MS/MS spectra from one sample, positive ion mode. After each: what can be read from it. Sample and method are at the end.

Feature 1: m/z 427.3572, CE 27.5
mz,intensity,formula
55.0551,27,C4H7+
57.0706,9,C4H9+
67.0549,11,C5H7+
69.0706,39,C5H9+
71.0860,7,C5H11+
81.0706,21,C6H9+
83.0862,89,C6H11+
91.0547,6,C7H7+
93.0702,7,C7H9+
95.0860,19,C7H11+
97.0651,6,C6H9O+
97.1016,8,C7H13+
105.0702,9,C8H9+
107.0860,6,C8H11+
109.1013,12,C8H13+
119.0855,7,C9H11+
121.1013,6,C9H13+
133.1015,13,C10H13+
157.1012,5,C12H13+
159.1172,4,C12H15+
163.1111,5,
253.1950,4,C19H25+ (loss of C10H22O2)
271.2056,5,C19H27O+ (loss of C10H20O)
391.3358,5,C29H43+ (loss of 2 H2O)
409.3467,100,C29H45O+ (loss of H2O)
409.4018,5,
410.3479,6,
427.3581,38,C29H47O2+ precursor
Call: Ion formula C29H47O2+; adduct and structure open. Class: Steroids and steroid derivatives.

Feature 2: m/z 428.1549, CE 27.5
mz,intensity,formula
53.0394,9,C4H5+
55.0187,10,C3H3O+
57.0344,5,C3H5O+
61.0292,10,C2H5O2+
68.9978,5,C3HO2+
69.0343,37,C4H5O+
71.0499,6,C4H7O+
73.0291,9,C3H5O2+
81.0342,32,C5H5O+
85.0291,90,C4H5O2+
87.0083,41,C3H3O3+
97.0289,70,C5H5O2+
99.0446,23,C5H7O2+
105.0187,62,C3H5O4+
109.0288,31,C6H5O2+
117.0701,13,
127.0391,100,C6H7O3+
145.0495,63,C6H9O4+
145.0647,21,C10H9O+
159.0289,26,C6H7O5+
163.0753,25,C10H11O2+
187.0753,5,C12H11O2+
231.0502,17,C9H11O7+ (loss of C10H15NO3)
Call: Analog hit: a known compound | Cc1cc(OC2OC(COC(=O)CC(=O)O)C(O)C(O)C2O)c(C(C)C)cc1O | [M+NH4]+ | delta -4.0313 | -H4. Ion C19H26NO10+, neutral C19H22O10. Probably four fewer hydrogens (two more double bonds or rings); the site is not known. The formula is firmer than the structure.

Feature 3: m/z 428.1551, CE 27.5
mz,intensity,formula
53.0394,9,C4H5+
55.0186,9,C3H3O+
57.0343,7,C3H5O+
61.0292,7,C2H5O2+
68.9979,5,C3HO2+
69.0343,33,C4H5O+
70.0659,5,
71.0499,7,C4H7O+
73.0292,15,C3H5O2+
79.0549,5,
81.0341,30,C5H5O+
81.0706,7,
85.0290,91,C4H5O2+
87.0083,37,C3H3O3+
95.0861,4,
97.0289,68,C5H5O2+
99.0445,18,C5H7O2+
105.0187,56,C3H5O4+
109.0289,32,C6H5O2+
117.0186,7,C4H5O4+
117.0702,14,
120.0809,5,
127.0391,100,C6H7O3+
129.0180,4,C5H5O4+
145.0496,56,C6H9O4+
145.0644,17,C10H9O+
159.0287,29,C6H7O5+
163.0754,26,C10H11O2+
187.0755,6,C12H11O2+
231.0499,18,C9H11O7+ (loss of C10H15NO3)
235.1080,5,
Call: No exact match. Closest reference: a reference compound, Cc1cc(OC2OC(COC(=O)CC(=O)O)C(O)C(O)C2O)c(C(C)C)cc1O ([M+NH4]+ 432.1864), shifted by -4.0313 (-H4). So [M+NH4]+ of C19H22O10. Likely change: four fewer hydrogens (two more double bonds or rings). The link is tentative. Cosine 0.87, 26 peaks.

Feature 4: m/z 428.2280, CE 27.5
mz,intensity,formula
69.0343,23,C4H5O+
79.0550,10,C6H7+
81.0342,10,C5H5O+
84.0449,18,C4H6NO+
85.0290,43,C4H5O2+
91.0546,22,C7H7+
93.0703,9,C7H9+
95.0496,8,C6H7O+
97.0290,19,C5H5O2+
105.0705,22,C8H9+
107.0860,10,C8H11+
108.0811,24,C7H10N+
109.0289,9,C6H5O2+
110.0604,12,C6H8NO+
119.0860,18,C9H11+
121.1015,27,C9H13+
123.1171,15,C9H15+
126.0554,20,C6H8NO2+
127.0393,12,C6H7O3+
131.0861,8,C10H11+
145.1015,14,C11H13+
147.1170,16,C11H15+
149.0963,100,C10H13O+
167.1066,9,C10H15O2+
186.0764,10,C8H12NO4+
188.1434,19,C13H18N+
189.1277,34,C13H17O+
204.0866,40,C8H14NO5+
204.1387,9,C13H18NO+
206.1541,9,C13H20NO+
207.1386,11,C13H19O2+
230.1543,24,C15H20NO+ (loss of C6H14O7)
248.1648,47,C15H22NO2+ (loss of C6H12O6)
266.1751,52,C15H24NO3+ (loss of C6H10O5)
410.2174,41,C21H32NO7+ (loss of H2O)
428.2287,73,C21H34NO8+ precursor
Call: Ion formula C21H34NO8+; adduct and structure open.

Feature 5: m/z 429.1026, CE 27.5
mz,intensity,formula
81.0342,5,C5H5O+
89.0391,5,C7H5+
97.0287,7,C5H5O2+
109.0287,8,C6H5O2+
117.0337,8,C8H5O+
127.0391,7,C6H7O3+
135.0441,19,C8H7O2+
145.0282,12,C9H5O2+
163.0390,100,C9H7O3+
411.0919,13,C18H19O11+ (loss of H2O)
Call: Ion formula C18H21O12+; adduct and structure open.

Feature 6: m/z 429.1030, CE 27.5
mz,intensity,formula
81.0342,6,C5H5O+
89.0391,6,C7H5+
97.0289,10,C5H5O2+
109.0288,10,C6H5O2+
117.0338,6,C8H5O+
127.0391,9,C6H7O3+
135.0442,17,C8H7O2+
145.0286,12,C9H5O2+
163.0390,100,C9H7O3+
411.0918,14,C18H19O11+ (loss of H2O)
Call: Ion formula C18H21O12+; adduct and structure open.

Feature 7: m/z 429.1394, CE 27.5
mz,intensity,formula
85.0290,5,C4H5O2+
91.0546,5,C7H7+
119.0496,17,C8H7O+
147.0441,100,C9H7O2+
Call: Ion formula C19H25O11+; adduct and structure open.

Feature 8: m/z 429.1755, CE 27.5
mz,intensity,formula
53.0394,5,C4H5+
55.0550,8,C4H7+
57.0343,9,C3H5O+
69.0343,20,C4H5O+
71.0498,6,C4H7O+
79.0549,20,C6H7+
81.0341,11,C5H5O+
81.0705,12,C6H9+
85.0291,23,C4H5O2+
87.0082,9,C3H3O3+
91.0547,26,C7H7+
93.0704,77,C7H9+
95.0497,10,C6H7O+
95.0861,7,C7H11+
97.0290,12,C5H5O2+
99.0445,4,C5H7O2+
105.0188,11,C3H5O4+
105.0703,18,C8H9+
107.0859,37,C8H11+
109.0290,10,C6H5O2+
109.0651,7,C7H9O+
109.1016,5,C8H13+
117.0702,4,C9H9+
119.0860,6,C9H11+
121.0650,45,C8H9O+
121.1014,79,C9H13+
127.0391,21,C6H7O3+
135.1169,28,C10H15+
145.0493,6,C6H9O4+
145.1011,35,C11H13+
163.0393,10,C9H7O3+
163.1118,67,C11H15O+
181.1223,100,C11H17O2+
231.0505,6,C9H11O7+ (loss of C11H18O3)
385.1847,10,
429.1736,33,C20H29O10+ precursor
Call: Likely formula C20H28O10 ([M+H]+, ion C20H29O10+).

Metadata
Species named by the depositors: Solidago canadensis
MS platform: Q Exactive
Study: Reference metabolome of Solidago canadensis, several tissues, redundant spectra removed
